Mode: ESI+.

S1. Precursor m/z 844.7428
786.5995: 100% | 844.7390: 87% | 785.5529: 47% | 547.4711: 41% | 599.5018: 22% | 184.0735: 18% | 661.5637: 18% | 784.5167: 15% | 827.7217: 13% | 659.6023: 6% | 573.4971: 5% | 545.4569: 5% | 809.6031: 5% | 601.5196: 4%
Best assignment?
Lipid: TG 50:4 (C53H94O6, [M+NH4]+). Elutes at 442 s.
Peak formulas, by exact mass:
545.4569 C35H61O4+
547.4711 C35H63O4+
599.5018 C39H67O4+
601.5196 C39H69O4+
659.6023 C43H79O4+
661.5637 C41H75NO5+•
844.7390 C53H98NO6+ precursor

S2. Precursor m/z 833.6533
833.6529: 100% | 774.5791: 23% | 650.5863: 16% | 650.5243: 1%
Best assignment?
Lipid SM 42:3;O2 (C47H91N2O6P, [M+Na]+); chains and positions are not fixed. (p = 0.97). Elutes at 440 s.
Peak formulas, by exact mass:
774.5791 C44H82NNaO6P+
833.6529 C47H91N2NaO6P+ precursor

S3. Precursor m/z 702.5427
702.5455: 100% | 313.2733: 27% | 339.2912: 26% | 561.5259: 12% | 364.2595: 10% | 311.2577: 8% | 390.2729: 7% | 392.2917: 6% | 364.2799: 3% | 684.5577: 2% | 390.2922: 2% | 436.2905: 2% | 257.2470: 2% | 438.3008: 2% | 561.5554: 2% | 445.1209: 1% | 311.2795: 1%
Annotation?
Ion C39H77NO7P+, likely [M+H]+ of C39H76NO7P; structure open. (p = 0.97). Elutes at 429 s.
Peak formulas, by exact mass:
257.2470 C16H33O2+
311.2577 C19H35O3+
313.2733 C19H37O3+
339.2912 C21H39O3+
364.2595 C18H39NO4P+
392.2917 C20H43NO4P+
438.3008 C21H45NO6P+
561.5259 C37H69O3+
702.5455 C39H77NO7P+ precursor

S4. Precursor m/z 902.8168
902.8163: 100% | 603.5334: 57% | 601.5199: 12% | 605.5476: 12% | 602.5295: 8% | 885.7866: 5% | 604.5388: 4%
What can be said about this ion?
[M+NH4]+ of TG 54:3, C57H104O6 (rule-based lipid annotation). Elutes at 453 s.
Peak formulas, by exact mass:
601.5199 C39H69O4+
602.5295 C39H70O4+•
603.5334 C39H71O4+
605.5476 C39H73O4+
885.7866 C57H105O6+
902.8163 C57H108NO6+ precursor

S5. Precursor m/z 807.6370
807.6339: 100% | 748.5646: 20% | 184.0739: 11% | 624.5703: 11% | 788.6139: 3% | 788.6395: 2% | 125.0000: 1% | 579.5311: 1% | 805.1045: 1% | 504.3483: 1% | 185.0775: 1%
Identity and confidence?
Lipid SM 40:2;O2 (C45H89N2O6P, [M+Na]+); chains and positions are not fixed. (p = 0.96). Elutes at 434 s.
Peak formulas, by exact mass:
504.3483 C26H51NO6P+
748.5646 C42H80NNaO6P+
807.6339 C45H89N2NaO6P+ precursor

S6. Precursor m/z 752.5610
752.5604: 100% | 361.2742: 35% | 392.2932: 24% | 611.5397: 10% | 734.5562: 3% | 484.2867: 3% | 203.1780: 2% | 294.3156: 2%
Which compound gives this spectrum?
Lipid PE O-38:5 (C43H78NO7P, [M+H]+); chains and positions are not fixed. (p = 0.99). Elutes at 439 s.
Peak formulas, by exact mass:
294.3156 C20H40N+
361.2742 C23H37O3+
484.2867 C25H43NO6P+
611.5397 C41H71O3+
752.5604 C43H79NO7P+ precursor

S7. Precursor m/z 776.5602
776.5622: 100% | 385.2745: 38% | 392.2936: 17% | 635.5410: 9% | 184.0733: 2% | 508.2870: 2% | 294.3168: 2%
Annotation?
Composition C45H79NO7P+; not identified further. (p = 1.00). Elutes at 431 s.
Peak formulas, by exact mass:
184.0733 C5H15NO4P+
294.3168 C20H40N+
508.2870 C27H43NO6P+
635.5410 C43H71O3+
776.5622 C45H79NO7P+ precursor

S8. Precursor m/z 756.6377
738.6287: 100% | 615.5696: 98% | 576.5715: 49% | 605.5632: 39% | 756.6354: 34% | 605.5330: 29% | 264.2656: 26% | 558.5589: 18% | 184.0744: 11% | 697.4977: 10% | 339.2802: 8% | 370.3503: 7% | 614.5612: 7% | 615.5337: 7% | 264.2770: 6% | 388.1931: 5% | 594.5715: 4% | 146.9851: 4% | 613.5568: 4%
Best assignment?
Ion C44H86NO8+, likely [M+H]+ of C44H85NO8; structure open. (p = 0.93). Elutes at 444 s.
Peak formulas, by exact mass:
184.0744 C9H12O4+•
370.3503 C26H44N+
558.5589 C38H72NO+
576.5715 C38H74NO2+
605.5330 C35H73O7+
605.5632 C43H73O+
613.5568 C41H73O3+
615.5696 C41H75O3+
738.6287 C44H84NO7+
756.6354 C44H86NO8+ precursor

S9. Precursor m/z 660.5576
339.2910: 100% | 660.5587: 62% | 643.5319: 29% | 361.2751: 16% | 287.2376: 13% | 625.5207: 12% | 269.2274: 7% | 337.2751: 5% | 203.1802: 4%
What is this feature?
[M+NH4]+ of DG 18:1_20:4, C41H70O5 (rule-based lipid annotation). Chain lengths come from the fragments; sn-positions and double-bond positions are open. Elutes at 456 s.
Peak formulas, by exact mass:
203.1802 C15H23+
269.2274 C20H29+
287.2376 C20H31O+
337.2751 C21H37O3+
339.2910 C21H39O3+
361.2751 C23H37O3+
625.5207 C41H69O4+
643.5319 C41H71O5+
660.5587 C41H74NO5+ precursor

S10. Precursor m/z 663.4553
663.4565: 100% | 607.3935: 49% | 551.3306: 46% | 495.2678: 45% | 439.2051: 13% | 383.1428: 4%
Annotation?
C42H63O4P, seen as [M+H]+. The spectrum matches Tris(2,4-di-tert-butylphenyl)phosphate, CC(C)(C)c1ccc(OP(=O)(Oc2ccc(C(C)(C)C)cc2C(C)(C)C)Oc2ccc(C(C)(C)C)cc2C(C)(C)C)c(C(C)(C)C)c1 (MSI level 2). Elutes at 454 s.
Peak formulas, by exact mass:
383.1428 C22H24O4P+
439.2051 C26H32O4P+
495.2678 C30H40O4P+
551.3306 C34H48O4P+
607.3935 C38H56O4P+
663.4565 C42H64O4P+ precursor

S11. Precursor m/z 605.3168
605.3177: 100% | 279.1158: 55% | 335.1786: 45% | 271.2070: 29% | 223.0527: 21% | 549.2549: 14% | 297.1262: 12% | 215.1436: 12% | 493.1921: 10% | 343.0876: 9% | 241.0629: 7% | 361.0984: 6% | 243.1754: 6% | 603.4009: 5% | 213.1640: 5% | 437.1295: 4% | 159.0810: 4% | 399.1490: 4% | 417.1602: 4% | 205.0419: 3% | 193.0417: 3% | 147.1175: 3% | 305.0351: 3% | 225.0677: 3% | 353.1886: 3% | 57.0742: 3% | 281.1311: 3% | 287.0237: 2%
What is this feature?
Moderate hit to Bis (2,4-di-tert-butylphenyl) pentaerythritol diphosphite, CC(C)(C)c1ccc(OP2OCC3(CO2)COP(Oc2ccc(C(C)(C)C)cc2C(C)(C)C)OC3)c(C(C)(C)C)c1; C33H50O6P2 as [M+H]+. The formula is firmer than the structure. Elutes at 436 s.
Peak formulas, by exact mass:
159.0810 C11H11O+
213.1640 C16H21+
215.1436 C15H19O+
223.0527 C11H12O3P+
243.1754 C17H23O+
271.2070 C19H27O+
335.1786 C19H28O3P+
605.3177 C33H51O6P2+ precursor

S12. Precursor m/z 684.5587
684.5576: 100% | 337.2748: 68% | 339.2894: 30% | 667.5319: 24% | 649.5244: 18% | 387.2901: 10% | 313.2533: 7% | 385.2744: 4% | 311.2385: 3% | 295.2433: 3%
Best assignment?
diacylglycerol; DG 40:7; C43H70O5; [M+NH4]+. Sum composition; the individual chains are not resolved. Elutes at 450 s.
Peak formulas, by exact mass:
295.2433 C22H31+
311.2385 C22H31O+
313.2533 C22H33O+
337.2748 C21H37O3+
339.2894 C21H39O3+
385.2744 C25H37O3+
387.2901 C25H39O3+
649.5244 C43H69O4+
667.5319 C43H71O5+
684.5576 C43H74NO5+ precursor

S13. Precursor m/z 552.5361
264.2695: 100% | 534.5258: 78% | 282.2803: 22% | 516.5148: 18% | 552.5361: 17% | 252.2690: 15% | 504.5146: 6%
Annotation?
ceramide; Cer 18:1;O2/17:0; C35H69NO3; [M+H]+. Elutes at 426 s.
Peak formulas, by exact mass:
252.2690 C17H34N+
264.2695 C18H34N+
282.2803 C18H36NO+
504.5146 C34H66NO+
516.5148 C35H66NO+
534.5258 C35H68NO2+
552.5361 C35H70NO3+ precursor

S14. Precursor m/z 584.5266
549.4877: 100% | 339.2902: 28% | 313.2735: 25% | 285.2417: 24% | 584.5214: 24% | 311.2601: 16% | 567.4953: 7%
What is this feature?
Lipid: DG 32:1 (C35H66O5, [M+NH4]+). Elutes at 449 s.
Peak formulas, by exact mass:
285.2417 C17H33O3+
311.2601 C19H35O3+
313.2735 C19H37O3+
339.2902 C21H39O3+
549.4877 C35H65O4+
584.5214 C35H70NO5+ precursor

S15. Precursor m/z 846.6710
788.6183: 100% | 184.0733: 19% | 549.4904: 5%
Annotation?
Unassigned. Elutes at 437 s.

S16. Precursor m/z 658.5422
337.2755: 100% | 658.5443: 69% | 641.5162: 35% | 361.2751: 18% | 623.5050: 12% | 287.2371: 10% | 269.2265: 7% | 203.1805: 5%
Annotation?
Fragments are those of a diacylglycerol. Mass fits DG 18:2_20:4, C41H68O5, as [M+NH4]+. Elutes at 431 s.
Peak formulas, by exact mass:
203.1805 C15H23+
269.2265 C20H29+
287.2371 C20H31O+
337.2755 C21H37O3+
361.2751 C23H37O3+
623.5050 C41H67O4+
641.5162 C41H69O5+
658.5443 C41H72NO5+ precursor

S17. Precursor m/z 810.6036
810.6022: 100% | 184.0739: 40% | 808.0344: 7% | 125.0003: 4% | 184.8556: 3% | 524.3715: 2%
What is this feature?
PC 38:4, C46H84NO8P, [M+H]+; phosphatidylcholine by its class-specific fragments. Elutes at 412 s.
Peak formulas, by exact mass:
125.0003 C2H6O4P+
184.0739 C5H15NO4P+
524.3715 C26H55NO7P+
810.6022 C46H85NO8P+ precursor

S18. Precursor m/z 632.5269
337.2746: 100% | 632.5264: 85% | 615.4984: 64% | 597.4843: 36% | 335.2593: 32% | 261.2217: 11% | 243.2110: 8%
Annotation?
[M+NH4]+ of DG 18:2_18:3, C39H66O5 (rule-based lipid annotation). Elutes at 418 s.
Peak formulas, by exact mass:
243.2110 C18H27+
261.2217 C18H29O+
335.2593 C21H35O3+
337.2746 C21H37O3+
615.4984 C39H67O5+
632.5264 C39H70NO5+ precursor

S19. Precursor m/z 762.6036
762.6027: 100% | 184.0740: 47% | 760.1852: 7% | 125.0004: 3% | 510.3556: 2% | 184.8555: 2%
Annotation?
phosphatidylcholine; PC 34:0; C42H84NO8P; [M+H]+. Elutes at 426 s.
Peak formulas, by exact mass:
125.0004 C2H6O4P+
184.0740 C5H15NO4P+
510.3556 C25H53NO7P+
762.6027 C42H85NO8P+ precursor

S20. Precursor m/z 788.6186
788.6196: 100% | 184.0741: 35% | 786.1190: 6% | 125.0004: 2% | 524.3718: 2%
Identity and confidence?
Lipid: PC 36:1 (C44H86NO8P, [M+H]+). May be an in-source fragment of S15. Elutes at 434 s.
Peak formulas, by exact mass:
125.0004 C2H6O4P+
184.0741 C5H15NO4P+
524.3718 C26H55NO7P+
788.6196 C44H87NO8P+ precursor

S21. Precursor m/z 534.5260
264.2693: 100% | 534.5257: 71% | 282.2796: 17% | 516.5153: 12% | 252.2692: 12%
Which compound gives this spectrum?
Composition C35H68NO2+; not identified further. (p = 1.00). Elutes at 426 s.
Peak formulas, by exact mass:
252.2692 C17H34N+
264.2693 C18H34N+
282.2796 C18H36NO+
516.5153 C35H66NO+
534.5257 C35H68NO2+ precursor

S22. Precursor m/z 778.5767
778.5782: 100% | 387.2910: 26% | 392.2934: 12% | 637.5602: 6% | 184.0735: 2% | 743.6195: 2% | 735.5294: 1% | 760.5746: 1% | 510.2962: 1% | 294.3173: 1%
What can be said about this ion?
Composition C45H81NO7P+; not identified further. (p = 1.00). Elutes at 452 s.
Peak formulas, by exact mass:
184.0735 C5H15NO4P+
294.3173 C20H40N+
387.2910 C25H39O3+
510.2962 C27H45NO6P+
637.5602 C43H73O3+
735.5294 C43H76O7P+
778.5782 C45H81NO7P+ precursor

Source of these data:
Source given for the study: Homo sapiens/Rattus norvegicus
Sample metadata: method: QTOF positive mode
Project: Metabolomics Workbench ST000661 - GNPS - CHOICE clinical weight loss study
